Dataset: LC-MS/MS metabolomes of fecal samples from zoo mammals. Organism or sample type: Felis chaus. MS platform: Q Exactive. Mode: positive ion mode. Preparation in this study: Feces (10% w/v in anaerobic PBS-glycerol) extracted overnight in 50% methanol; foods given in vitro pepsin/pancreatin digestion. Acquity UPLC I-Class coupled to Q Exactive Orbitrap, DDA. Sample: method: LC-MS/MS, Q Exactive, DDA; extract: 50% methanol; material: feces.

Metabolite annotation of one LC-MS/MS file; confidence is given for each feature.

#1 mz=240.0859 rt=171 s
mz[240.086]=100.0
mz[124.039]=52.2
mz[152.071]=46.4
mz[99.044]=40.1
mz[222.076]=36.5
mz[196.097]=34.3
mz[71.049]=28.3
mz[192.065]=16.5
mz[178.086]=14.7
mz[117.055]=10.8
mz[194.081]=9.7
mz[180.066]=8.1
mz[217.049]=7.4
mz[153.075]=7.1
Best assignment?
Composition C11H14NO5+; not identified further.
Assigned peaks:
- 240.086: C11H14NO5+ (precursor)
- 222.076: C11H12NO4+ loss of H2O
- 196.097: C10H14NO3+ loss of CO2
- 194.081: C10H12NO3+ loss of CH2O2
- 192.065: C10H10NO3+ loss of CH4O2
- 180.066: C9H10NO3+ loss of C2H4O2
- 178.086: C10H12NO2+ loss of CH2O3
- 152.071: C8H10NO2+ loss of C3H4O3
- 124.039: C6H6NO2+
- 117.055: C5H9O3+
- 99.044: C5H7O2+
- 71.049: C4H7O+

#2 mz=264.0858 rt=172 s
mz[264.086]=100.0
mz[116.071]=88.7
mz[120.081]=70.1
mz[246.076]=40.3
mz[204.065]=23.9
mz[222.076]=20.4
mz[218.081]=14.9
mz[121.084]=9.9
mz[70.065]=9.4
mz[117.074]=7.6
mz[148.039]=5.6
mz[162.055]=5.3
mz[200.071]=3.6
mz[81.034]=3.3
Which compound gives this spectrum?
Composition C13H14NO5+; not identified further.
Assigned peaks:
- 264.086: C13H14NO5+ (precursor)
- 246.076: C13H12NO4+ loss of H2O
- 222.076: C11H12NO4+ loss of C2H2O
- 218.081: C12H12NO3+ loss of CH2O2
- 204.065: C11H10NO3+ loss of C2H4O2
- 200.071: C12H10NO2+ loss of CH2O2 + H2O
- 162.055: C9H8NO2+
- 148.039: C8H6NO2+
- 120.081: C8H10N+
- 116.071: C5H10NO2+
- 70.065: C4H8N+

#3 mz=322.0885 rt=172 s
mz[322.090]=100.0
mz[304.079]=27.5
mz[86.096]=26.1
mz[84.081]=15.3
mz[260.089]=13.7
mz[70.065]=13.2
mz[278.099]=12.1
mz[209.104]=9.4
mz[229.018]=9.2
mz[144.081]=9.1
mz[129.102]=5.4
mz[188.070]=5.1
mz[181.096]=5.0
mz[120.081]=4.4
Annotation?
Composition C13H17NNaO7+; not identified further. Another ion of the same compound would help confirm this.
Assigned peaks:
- 322.090: C13H17NNaO7+ (precursor)
- 304.079: C13H15NNaO6+ loss of H2O
- 278.099: C12H17NNaO5+ loss of CO2
- 260.089: C12H15NNaO4+ loss of CH2O3
- 209.104: C11H15NO3+•
- 188.070: C11H10NO2+
- 144.081: C10H10N+
- 120.081: C8H10N+
- 86.096: C5H12N+
- 84.081: C5H10N+
- 70.065: C4H8N+

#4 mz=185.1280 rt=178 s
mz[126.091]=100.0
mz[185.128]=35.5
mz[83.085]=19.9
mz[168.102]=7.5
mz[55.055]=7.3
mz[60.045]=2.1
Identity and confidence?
Composition C9H17N2O2+; not identified further.
Assigned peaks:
- 185.128: C9H17N2O2+ (precursor)
- 168.102: C9H14NO2+ loss of NH3
- 126.091: C7H12NO+ loss of C2H5NO
- 83.085: C6H11+
- 55.055: C4H7+

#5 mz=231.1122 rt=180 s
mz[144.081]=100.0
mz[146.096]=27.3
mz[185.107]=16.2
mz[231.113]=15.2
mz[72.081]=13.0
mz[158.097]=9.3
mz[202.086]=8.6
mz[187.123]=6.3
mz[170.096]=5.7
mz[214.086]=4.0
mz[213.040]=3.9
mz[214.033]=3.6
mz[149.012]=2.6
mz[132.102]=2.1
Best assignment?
Ion C13H15N2O2+, likely [M+H]+ of C13H14N2O2; structure open.
Assigned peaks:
- 231.113: C13H15N2O2+ (precursor)
- 214.086: C13H12NO2+ loss of NH3
- 202.086: C12H12NO2+ loss of CH3N
- 187.123: C12H15N2+ loss of CO2
- 185.107: C12H13N2+ loss of CH2O2
- 170.096: C12H12N+ loss of CH3NO2
- 158.097: C11H12N+ loss of C2H3NO2
- 146.096: C10H12N+ loss of C3H3NO2
- 144.081: C10H10N+ loss of C3H5NO2
- 72.081: C4H10N+

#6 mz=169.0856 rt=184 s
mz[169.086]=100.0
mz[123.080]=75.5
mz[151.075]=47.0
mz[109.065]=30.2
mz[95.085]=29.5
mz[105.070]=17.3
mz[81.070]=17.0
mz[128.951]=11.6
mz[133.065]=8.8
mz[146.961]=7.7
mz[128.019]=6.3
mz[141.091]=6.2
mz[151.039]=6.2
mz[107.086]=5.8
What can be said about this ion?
Composition C9H13O3+; not identified further.
Assigned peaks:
- 169.086: C9H13O3+ (precursor)
- 151.075: C9H11O2+ loss of H2O
- 141.091: C8H13O2+ loss of CO
- 133.065: C9H9O+ loss of 2 H2O
- 123.080: C8H11O+ loss of CH2O2
- 109.065: C7H9O+ loss of C2H4O2
- 107.086: C8H11+ loss of CH2O3
- 105.070: C8H9+ loss of CH2O2 + H2O
- 95.085: C7H11+ loss of C2H2O3
- 81.070: C6H9+ loss of C3H4O3
Candidates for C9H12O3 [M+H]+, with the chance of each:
- 3-methyl-2-(3-oxobutyl)-2H-furan-5-one, CC(=O)CCC1OC(=O)C=C1C (0.18)
- Epoxyoxophorone, CC1(C)CC(=O)C2OC2(C)C1=O (0.04)
- 2-(3-oxobutyl)cyclopentane-1,3-dione, CC(=O)CCC1C(=O)CCC1=O (0.03)
- CC(=O)CCC1=C(C)COC1=O (in silico) (0.03)
- something else (0.72)

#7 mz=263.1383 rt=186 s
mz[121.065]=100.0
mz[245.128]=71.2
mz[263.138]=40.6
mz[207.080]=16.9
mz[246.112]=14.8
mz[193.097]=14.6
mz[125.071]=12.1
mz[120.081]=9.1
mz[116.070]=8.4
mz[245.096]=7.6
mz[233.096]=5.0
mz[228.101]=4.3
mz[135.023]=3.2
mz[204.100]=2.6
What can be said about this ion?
Ion formula probably C14H19N2O3+.
Assigned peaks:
- 263.138: C14H19N2O3+ (precursor)
- 246.112: C14H16NO3+ loss of NH3
- 245.128: C14H17N2O2+ loss of H2O
- 228.101: C14H14NO2+ loss of H2O + NH3
- 193.097: C10H13N2O2+ loss of C4H6O
- 125.071: C6H9N2O+
- 121.065: C8H9O+
- 120.081: C8H10N+
- 116.070: C5H10NO2+

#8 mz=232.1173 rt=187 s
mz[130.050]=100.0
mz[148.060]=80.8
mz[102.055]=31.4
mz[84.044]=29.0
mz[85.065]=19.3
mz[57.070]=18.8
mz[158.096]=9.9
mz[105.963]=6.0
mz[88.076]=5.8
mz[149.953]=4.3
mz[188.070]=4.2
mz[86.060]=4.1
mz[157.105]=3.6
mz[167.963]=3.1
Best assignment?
Ion C10H18NO5+, likely [M+H]+ of C10H17NO5; structure open. Class: Carboxylic acids and derivatives.
Assigned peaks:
- 148.060: C5H10NO4+ loss of C5H8O
- 130.050: C5H8NO3+
- 102.055: C4H8NO2+
- 88.076: C4H10NO+
- 86.060: C4H8NO+
- 85.065: C5H9O+
- 84.044: C4H6NO+
- 57.070: C4H9+
Candidates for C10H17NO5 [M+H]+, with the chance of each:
- CC(C)CC(=O)NC(CCC(=O)O)C(=O)O (0.32)
- Glu-C5:0, CCCCC(=O)NC(CCC(=O)O)C(=O)O (in silico) (0.03)
- something else (0.65)

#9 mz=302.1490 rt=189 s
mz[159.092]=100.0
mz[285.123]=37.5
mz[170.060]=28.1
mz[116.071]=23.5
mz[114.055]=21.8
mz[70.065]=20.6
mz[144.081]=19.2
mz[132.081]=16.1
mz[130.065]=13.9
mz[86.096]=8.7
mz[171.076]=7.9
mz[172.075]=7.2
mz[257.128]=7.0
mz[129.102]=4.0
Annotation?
Formula C16H19N3O3, ion [M+H]+. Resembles trp-pro (NC(Cc1c[nH]c2ccccc12)C(=O)N1CCCC1C(=O)O) but not peak for peak; possibly an isomer. (Organic acids and derivatives / Carboxylic acids and derivatives).
Assigned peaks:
- 285.123: C16H17N2O3+ loss of NH3
- 257.128: C15H17N2O2+ loss of CH3NO
- 170.060: C11H8NO+
- 159.092: C10H11N2+
- 144.081: C10H10N+
- 132.081: C9H10N+

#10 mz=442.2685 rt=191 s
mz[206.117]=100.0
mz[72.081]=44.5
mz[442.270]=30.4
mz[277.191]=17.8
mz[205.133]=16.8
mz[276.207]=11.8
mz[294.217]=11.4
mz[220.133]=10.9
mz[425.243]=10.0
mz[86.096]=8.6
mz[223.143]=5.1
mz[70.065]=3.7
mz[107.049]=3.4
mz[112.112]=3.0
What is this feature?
Ion C25H36N3O4+, likely [M+H]+ of C25H35N3O4; structure open. Class: Phenols.
Assigned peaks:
- 442.270: C25H36N3O4+ (precursor)
- 425.243: C25H33N2O4+ loss of NH3
- 294.217: C16H28N3O2+
- 277.191: C16H25N2O2+
- 276.207: C16H26N3O+
- 223.143: C12H19N2O2+
- 220.133: C13H18NO2+
- 206.117: C12H16NO2+
- 205.133: C12H17N2O+
- 86.096: C5H12N+
- 72.081: C4H10N+
Candidates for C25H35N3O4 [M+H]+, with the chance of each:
- NCCCCN(CCCNC(=O)CCc1ccc(O)cc1)C(=O)CCc1ccc(O)cc1 (in silico) (0.17)
- O=C(CCc1ccc(O)cc1)NCCCCNCCCNC(=O)CCc1ccc(O)cc1 (in silico) (0.03)
- something else (0.80)

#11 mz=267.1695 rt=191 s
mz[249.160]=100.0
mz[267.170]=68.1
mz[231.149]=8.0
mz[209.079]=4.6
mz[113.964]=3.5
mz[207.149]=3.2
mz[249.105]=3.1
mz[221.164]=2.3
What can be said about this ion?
Ion C14H23N2O3+, likely [M+H]+ of C14H22N2O3; structure open.
Assigned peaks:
- 267.170: C14H23N2O3+ (precursor)
- 249.160: C14H21N2O2+ loss of H2O
- 231.149: C14H19N2O+ loss of 2 H2O
Candidates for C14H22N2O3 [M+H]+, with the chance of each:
- 11-(1H-imidazol-5-yl)-9-oxoundecanoic acid, O=C(O)CCCCCCCC(=O)CCc1cnc[nH]1 (0.26)
- something else (0.74)

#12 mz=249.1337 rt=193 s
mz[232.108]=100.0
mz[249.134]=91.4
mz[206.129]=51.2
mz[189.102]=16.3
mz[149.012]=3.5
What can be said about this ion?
Formula C12H16N4O2 ([M+H]+), rings plus double bonds: 7. No structure assigned.
Assigned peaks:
- 249.134: C12H17N4O2+ (precursor)
- 232.108: C12H14N3O2+ loss of NH3
- 206.129: C11H16N3O+ loss of HNCO
- 189.102: C11H13N2O+ loss of CH4N2O

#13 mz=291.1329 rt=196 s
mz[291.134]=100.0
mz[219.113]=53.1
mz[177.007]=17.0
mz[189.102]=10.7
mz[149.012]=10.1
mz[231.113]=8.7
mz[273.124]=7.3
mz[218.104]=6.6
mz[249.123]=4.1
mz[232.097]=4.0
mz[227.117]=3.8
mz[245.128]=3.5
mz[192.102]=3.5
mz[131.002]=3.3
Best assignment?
Composition C15H19N2O4+; not identified further.
Assigned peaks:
- 291.134: C15H19N2O4+ (precursor)
- 273.124: C15H17N2O3+ loss of H2O
- 249.123: C13H17N2O3+ loss of C2H2O
- 245.128: C14H17N2O2+ loss of CH2O2
- 232.097: C13H14NO3+ loss of C2H5NO
- 231.113: C13H15N2O2+ loss of C2H4O2
- 227.117: C14H15N2O+ loss of CH2O2 + H2O
- 219.113: C12H15N2O2+ loss of C3H4O2
- 218.104: C12H14N2O2+•
- 192.102: C11H14NO2+ loss of C4H5NO2
- 189.102: C11H13N2O+

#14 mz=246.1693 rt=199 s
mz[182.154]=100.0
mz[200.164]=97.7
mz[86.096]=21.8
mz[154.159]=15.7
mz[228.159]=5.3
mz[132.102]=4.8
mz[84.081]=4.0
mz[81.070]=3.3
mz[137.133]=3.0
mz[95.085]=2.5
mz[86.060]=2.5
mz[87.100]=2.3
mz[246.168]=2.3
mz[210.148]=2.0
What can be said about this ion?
Composition C12H24NO4+; not identified further. Class: Carboxylic acids and derivatives.
Assigned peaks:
- 246.168: C12H24NO4+ (precursor)
- 228.159: C12H22NO3+ loss of H2O
- 200.164: C11H22NO2+ loss of CH2O2
- 182.154: C11H20NO+ loss of CH2O2 + H2O
- 154.159: C10H20N+ loss of C2H4O4
- 132.102: C6H14NO2+
- 86.096: C5H12N+

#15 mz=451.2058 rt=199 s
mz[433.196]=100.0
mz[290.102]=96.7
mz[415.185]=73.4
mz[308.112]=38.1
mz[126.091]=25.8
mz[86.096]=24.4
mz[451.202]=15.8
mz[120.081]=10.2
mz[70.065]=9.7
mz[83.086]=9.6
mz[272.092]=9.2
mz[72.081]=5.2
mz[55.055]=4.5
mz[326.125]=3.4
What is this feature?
Ion formula probably C22H31N2O8+.
Assigned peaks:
- 451.202: C22H31N2O8+ (precursor)
- 433.196: C22H29N2O7+ loss of H2O
- 415.185: C22H27N2O6+ loss of 2 H2O
- 308.112: C15H18NO6+
- 290.102: C15H16NO5+
- 272.092: C15H14NO4+
- 126.091: C7H12NO+
- 120.081: C8H10N+
- 86.096: C5H12N+
- 83.086: C6H11+
- 72.081: C4H10N+
- 70.065: C4H8N+
- 55.055: C4H7+

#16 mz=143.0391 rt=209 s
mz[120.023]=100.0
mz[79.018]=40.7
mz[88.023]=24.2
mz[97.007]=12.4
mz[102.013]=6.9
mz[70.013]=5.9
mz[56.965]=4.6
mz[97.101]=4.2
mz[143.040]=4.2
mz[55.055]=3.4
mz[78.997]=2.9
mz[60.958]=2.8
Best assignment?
Not annotated.

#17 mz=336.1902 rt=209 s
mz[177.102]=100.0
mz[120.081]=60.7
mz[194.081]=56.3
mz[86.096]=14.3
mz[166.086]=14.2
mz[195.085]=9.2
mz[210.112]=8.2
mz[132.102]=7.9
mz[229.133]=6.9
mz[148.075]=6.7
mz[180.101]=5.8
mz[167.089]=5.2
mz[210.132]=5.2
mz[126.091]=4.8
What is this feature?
Ion C17H26N3O4+, likely [M+H]+ of C17H25N3O4; structure open.
Assigned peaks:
- 229.133: C14H17N2O+
- 210.112: C11H16NO3+
- 194.081: C10H12NO3+
- 180.101: C10H14NO2+
- 177.102: C10H13N2O+
- 166.086: C9H12NO2+
- 148.075: C9H10NO+
- 132.102: C6H14NO2+
- 126.091: C7H12NO+
- 120.081: C8H10N+
- 86.096: C5H12N+
Candidates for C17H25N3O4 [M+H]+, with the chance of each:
- Gly-Phe-Ile, CCC(C)C(NC(=O)C(Cc1ccccc1)NC(=O)CN)C(=O)O (0.14)
- Gly-Phe-Leu, CC(C)CC(NC(=O)C(Cc1ccccc1)NC(=O)CN)C(=O)O (0.13)
- Phe-Gly-Leu, CC(C)CC(NC(=O)CNC(=O)C(N)Cc1ccccc1)C(=O)O (0.04)
- Phe-Gly-Ile, CCC(C)C(NC(=O)CNC(=O)C(N)Cc1ccccc1)C(=O)O (0.03)
- something else (0.66)

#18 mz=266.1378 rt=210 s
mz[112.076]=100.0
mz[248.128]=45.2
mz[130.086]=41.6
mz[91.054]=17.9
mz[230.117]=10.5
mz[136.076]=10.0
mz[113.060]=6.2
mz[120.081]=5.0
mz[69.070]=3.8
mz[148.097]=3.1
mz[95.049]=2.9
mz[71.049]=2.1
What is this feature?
Composition C14H20NO4+; not identified further. Class: Benzene and substituted derivatives.
Assigned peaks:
- 248.128: C14H18NO3+ loss of H2O
- 230.117: C14H16NO2+ loss of 2 H2O
- 136.076: C8H10NO+
- 130.086: C6H12NO2+
- 120.081: C8H10N+
- 113.060: C6H9O2+
- 112.076: C6H10NO+
- 91.054: C7H7+

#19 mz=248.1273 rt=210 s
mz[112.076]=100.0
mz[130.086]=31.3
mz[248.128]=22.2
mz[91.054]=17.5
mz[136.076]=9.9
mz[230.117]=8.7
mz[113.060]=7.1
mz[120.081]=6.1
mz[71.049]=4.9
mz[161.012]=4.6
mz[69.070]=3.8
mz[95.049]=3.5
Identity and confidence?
Composition C14H18NO3+; not identified further. Class: Benzene and substituted derivatives. Possibly an in-source product of 18.
Assigned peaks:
- 248.128: C14H18NO3+ (precursor)
- 230.117: C14H16NO2+ loss of H2O
- 136.076: C8H10NO+
- 130.086: C6H12NO2+
- 120.081: C8H10N+
- 113.060: C6H9O2+
- 112.076: C6H10NO+
- 91.054: C7H7+
- 71.049: C4H7O+

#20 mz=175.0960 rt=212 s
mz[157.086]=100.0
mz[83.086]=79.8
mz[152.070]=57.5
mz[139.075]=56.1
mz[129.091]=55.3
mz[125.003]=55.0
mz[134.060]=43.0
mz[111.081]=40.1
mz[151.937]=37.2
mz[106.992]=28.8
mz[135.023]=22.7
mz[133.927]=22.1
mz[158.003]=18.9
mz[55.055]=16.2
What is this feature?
Ion C8H15O4+, likely [M+H]+ of C8H14O4; structure open.
Assigned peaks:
- 157.086: C8H13O3+ loss of H2O
- 139.075: C8H11O2+ loss of 2 H2O
- 129.091: C7H13O2+ loss of CH2O2
- 111.081: C7H11O+ loss of CH2O2 + H2O
- 83.086: C6H11+ loss of C2H4O4
- 55.055: C4H7+

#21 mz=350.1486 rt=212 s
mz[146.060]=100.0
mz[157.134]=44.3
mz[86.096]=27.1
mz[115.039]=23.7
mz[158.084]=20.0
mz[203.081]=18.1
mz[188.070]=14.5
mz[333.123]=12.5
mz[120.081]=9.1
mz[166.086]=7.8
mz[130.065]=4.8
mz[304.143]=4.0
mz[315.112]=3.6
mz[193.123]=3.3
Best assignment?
Ion C20H20N3O3+, likely [M+H]+ of C20H19N3O3; structure open.
Assigned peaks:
- 333.123: C20H17N2O3+ loss of NH3
- 304.143: C19H18N3O+ loss of CH2O2
- 203.081: C11H11N2O2+
- 188.070: C11H10NO2+
- 166.086: C9H12NO2+
- 158.084: C10H10N2+•
- 146.060: C9H8NO+
- 130.065: C9H8N+
- 120.081: C8H10N+
- 115.039: C5H7O3+
- 86.096: C5H12N+

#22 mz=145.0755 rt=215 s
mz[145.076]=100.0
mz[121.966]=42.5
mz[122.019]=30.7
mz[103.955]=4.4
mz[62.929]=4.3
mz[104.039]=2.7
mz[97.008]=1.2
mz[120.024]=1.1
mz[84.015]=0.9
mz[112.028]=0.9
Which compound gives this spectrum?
No confident match or formula.

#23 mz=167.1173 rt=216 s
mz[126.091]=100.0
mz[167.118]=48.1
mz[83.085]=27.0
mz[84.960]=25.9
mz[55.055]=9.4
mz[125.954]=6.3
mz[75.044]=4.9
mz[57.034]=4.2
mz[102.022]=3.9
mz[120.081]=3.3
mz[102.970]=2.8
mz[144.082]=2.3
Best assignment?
Composition C9H15N2O+; not identified further.
Assigned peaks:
- 167.118: C9H15N2O+ (precursor)
- 126.091: C7H12NO+ loss of C2H3N
- 83.085: C6H11+ loss of C3H4N2O
- 57.034: C3H5O+
- 55.055: C4H7+

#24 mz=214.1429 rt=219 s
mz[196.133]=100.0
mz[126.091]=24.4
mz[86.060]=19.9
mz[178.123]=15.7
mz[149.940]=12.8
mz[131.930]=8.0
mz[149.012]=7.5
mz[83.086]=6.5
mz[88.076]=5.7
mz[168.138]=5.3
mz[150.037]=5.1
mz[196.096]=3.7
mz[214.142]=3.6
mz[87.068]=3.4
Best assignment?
Composition C11H20NO3+; not identified further.
Assigned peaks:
- 214.142: C11H20NO3+ (precursor)
- 196.133: C11H18NO2+ loss of H2O
- 178.123: C11H16NO+ loss of 2 H2O
- 168.138: C10H18NO+ loss of CH2O2
- 126.091: C7H12NO+ loss of C4H8O2
- 88.076: C4H10NO+
- 86.060: C4H8NO+
- 83.086: C6H11+

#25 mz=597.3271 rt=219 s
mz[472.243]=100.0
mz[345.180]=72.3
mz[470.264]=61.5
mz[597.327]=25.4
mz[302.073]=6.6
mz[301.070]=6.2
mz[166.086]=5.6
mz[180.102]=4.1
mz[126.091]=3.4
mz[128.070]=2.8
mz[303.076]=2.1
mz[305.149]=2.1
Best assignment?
Unassigned.

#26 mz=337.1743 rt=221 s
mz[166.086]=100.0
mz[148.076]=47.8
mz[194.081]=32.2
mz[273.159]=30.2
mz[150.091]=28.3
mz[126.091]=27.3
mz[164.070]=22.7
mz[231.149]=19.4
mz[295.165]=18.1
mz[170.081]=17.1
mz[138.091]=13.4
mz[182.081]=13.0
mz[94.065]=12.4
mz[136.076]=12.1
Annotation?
Ion C17H25N2O5+, likely [M+H]+ of C17H24N2O5; structure open.
Assigned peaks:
- 295.165: C15H23N2O4+ loss of C2H2O
- 273.159: C16H21N2O2+ loss of CH2O2 + H2O
- 231.149: C14H19N2O+
- 194.081: C10H12NO3+
- 182.081: C9H12NO3+
- 170.081: C8H12NO3+
- 166.086: C9H12NO2+
- 164.070: C9H10NO2+
- 150.091: C9H12NO+
- 148.076: C9H10NO+
- 138.091: C8H12NO+
- 136.076: C8H10NO+
- 126.091: C7H12NO+
- 94.065: C6H8N+

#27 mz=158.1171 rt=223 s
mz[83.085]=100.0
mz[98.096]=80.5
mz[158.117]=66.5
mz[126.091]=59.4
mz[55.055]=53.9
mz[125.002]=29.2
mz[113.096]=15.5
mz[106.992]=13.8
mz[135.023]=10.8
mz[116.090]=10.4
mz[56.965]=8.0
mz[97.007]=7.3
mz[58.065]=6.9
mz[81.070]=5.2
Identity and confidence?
Composition C8H16NO2+; not identified further.
Assigned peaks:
- 158.117: C8H16NO2+ (precursor)
- 126.091: C7H12NO+ loss of CH4O
- 113.096: C7H13O+ loss of CH3NO
- 98.096: C6H12N+ loss of C2H4O2
- 83.085: C6H11+ loss of C2H5NO2
- 81.070: C6H9+ loss of C2H7NO2
- 58.065: C3H8N+
- 55.055: C4H7+

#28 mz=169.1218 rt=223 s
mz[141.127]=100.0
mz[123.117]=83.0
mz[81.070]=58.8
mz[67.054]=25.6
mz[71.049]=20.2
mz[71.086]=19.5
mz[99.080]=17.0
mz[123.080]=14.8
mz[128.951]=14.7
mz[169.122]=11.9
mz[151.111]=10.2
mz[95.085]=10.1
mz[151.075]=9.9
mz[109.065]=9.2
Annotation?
Composition C10H17O2+; not identified further.
Assigned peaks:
- 169.122: C10H17O2+ (precursor)
- 151.111: C10H15O+ loss of H2O
- 141.127: C9H17O+ loss of CO
- 123.117: C9H15+ loss of CH2O2
- 123.080: C8H11O+ loss of C2H6O
- 109.065: C7H9O+ loss of C3H8O
- 99.080: C6H11O+ loss of C4H6O
- 95.085: C7H11+ loss of C3H6O2
- 81.070: C6H9+ loss of C4H8O2
- 71.086: C5H11+ loss of C5H6O2
- 71.049: C4H7O+ loss of C6H10O
- 67.054: C5H7+

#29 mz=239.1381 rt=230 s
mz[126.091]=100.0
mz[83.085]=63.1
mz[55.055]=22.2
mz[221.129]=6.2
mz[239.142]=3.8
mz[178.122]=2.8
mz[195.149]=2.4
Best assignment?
Composition C12H19N2O3+; not identified further.
Assigned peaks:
- 239.142: C12H19N2O3+ (precursor)
- 221.129: C12H17N2O2+ loss of H2O
- 126.091: C7H12NO+
- 83.085: C6H11+
- 55.055: C4H7+

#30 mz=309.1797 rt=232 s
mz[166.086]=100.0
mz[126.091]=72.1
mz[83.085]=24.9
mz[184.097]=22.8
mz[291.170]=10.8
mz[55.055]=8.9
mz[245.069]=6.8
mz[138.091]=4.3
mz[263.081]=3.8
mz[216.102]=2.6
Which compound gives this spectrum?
Formula C16H24N2O4 ([M+H]+), rings plus double bonds: 6. No structure assigned.
Assigned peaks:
- 291.170: C16H23N2O3+ loss of H2O
- 184.097: C9H14NO3+
- 166.086: C9H12NO2+
- 138.091: C8H12NO+
- 126.091: C7H12NO+
- 83.085: C6H11+
- 55.055: C4H7+
